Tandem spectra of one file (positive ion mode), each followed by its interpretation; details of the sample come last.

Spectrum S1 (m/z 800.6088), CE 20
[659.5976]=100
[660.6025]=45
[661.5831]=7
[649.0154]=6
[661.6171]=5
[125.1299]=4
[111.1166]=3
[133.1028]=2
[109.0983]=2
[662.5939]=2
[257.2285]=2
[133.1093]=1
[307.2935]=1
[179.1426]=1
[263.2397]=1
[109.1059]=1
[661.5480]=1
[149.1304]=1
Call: [M+H]+ of PE 40:2, C45H86NO8P. Estimated probability 0.96. RT 5.6 min.
Assigned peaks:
  661.6171: C43H81O4+ (loss of C2H6NO4P)
  659.5976: C43H79O4+ (loss of C2H8NO4P)

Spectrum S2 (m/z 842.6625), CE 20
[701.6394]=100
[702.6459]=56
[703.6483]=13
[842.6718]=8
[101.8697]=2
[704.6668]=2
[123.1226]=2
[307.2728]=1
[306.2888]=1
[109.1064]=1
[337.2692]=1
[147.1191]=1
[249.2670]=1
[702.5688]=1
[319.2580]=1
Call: Level 3: PE 43:2 | C48H92NO8P | [M+H]+. RT 6.3 min.

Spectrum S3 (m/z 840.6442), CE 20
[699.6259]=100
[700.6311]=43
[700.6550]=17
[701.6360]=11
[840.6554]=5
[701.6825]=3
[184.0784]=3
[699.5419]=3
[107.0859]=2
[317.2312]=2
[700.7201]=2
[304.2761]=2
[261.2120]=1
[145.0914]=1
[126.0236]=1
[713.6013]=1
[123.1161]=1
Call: Level 3: PE 43:3 | C48H90NO8P | [M+H]+. RT 6.0 min.
Assigned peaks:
  840.6554: C48H91NO8P+ precursor
  699.6259: C46H83O4+ (loss of C2H8NO4P)

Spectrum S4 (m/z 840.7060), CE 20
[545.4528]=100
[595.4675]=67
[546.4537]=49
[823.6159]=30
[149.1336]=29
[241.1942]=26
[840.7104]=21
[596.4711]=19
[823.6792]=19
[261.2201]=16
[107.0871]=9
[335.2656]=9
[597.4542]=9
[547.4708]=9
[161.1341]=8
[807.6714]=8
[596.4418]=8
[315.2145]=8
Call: Composition C53H94NO6+; not identified further. Class: Glycerolipids. Estimated probability 0.98. RT 7.3 min.
Assigned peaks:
  840.7104: C53H94NO6+ precursor
  823.6792: C53H91O6+ (loss of NH3)
  597.4542: C38H61O5+
  547.4708: C35H63O4+
  545.4528: C35H61O4+
  315.2145: C17H31O5+
  261.2201: C18H29O+
  241.1942: C18H25+
  149.1336: C11H17+

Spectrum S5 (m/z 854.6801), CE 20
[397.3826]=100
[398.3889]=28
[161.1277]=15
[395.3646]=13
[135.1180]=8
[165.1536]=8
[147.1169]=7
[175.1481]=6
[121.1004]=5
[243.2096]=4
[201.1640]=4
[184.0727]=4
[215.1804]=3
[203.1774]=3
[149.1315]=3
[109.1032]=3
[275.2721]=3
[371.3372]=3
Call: [M+NH4]+ of C53H88O7. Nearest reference: *OCC1OC(OC2CCC3(C)C(=CCC4C3CCC3(C)C(C(C)CCC(CC)C(C)C)CCC43)C2)C(O)C(O)C1O with * = one 18:3 acyl chain; the fit is partial. RT 5.7 min.
Assigned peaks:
  397.3826: C29H49+
  395.3646: C29H47+
  275.2721: C20H35+
  243.2096: C18H27+
  215.1804: C16H23+
  201.1640: C15H21+
  175.1481: C13H19+
  149.1315: C11H17+
  147.1169: C11H15+
  135.1180: C10H15+

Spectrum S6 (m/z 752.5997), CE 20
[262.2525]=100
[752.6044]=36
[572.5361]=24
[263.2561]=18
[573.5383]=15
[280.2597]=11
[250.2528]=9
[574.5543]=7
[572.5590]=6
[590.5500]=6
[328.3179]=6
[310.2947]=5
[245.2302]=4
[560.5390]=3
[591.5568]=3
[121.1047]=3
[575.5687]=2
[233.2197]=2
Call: Composition C44H82NO8+; not identified further. Class: Sphingolipids. Estimated probability 0.95. RT 4.5 min.
Assigned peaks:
  752.6044: C44H82NO8+ precursor
  590.5500: C38H72NO3+ (loss of C6H10O5)
  574.5543: C38H72NO2+ (loss of C6H10O6)
  573.5383: C42H69+ (loss of C2H13NO8)
  572.5590: C35H74NO4+ (loss of C9H8O4)
  262.2525: C18H32N+
  250.2528: C17H32N+

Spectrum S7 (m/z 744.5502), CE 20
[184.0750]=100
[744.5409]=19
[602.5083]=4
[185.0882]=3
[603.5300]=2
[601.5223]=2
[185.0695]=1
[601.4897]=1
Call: Composition C41H79NO8P+; not identified further. Class: Glycerophospholipids. Estimated probability 0.99. RT 4.1 min.
Assigned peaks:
  184.0750: C12H10NO+

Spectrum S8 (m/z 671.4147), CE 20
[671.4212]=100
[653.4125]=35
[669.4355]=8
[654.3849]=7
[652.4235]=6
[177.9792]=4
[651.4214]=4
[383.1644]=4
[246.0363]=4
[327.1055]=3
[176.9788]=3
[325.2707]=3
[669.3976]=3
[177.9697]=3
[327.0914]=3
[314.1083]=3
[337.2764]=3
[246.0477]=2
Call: No confident match or formula. RT 5.3 min.

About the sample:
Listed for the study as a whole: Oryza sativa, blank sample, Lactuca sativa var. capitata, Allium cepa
Mass spectrometer: Waters Xevo G2 Q-Tof
Run details: tissue: pericarp; organism: Musa x paradisiaca
Project: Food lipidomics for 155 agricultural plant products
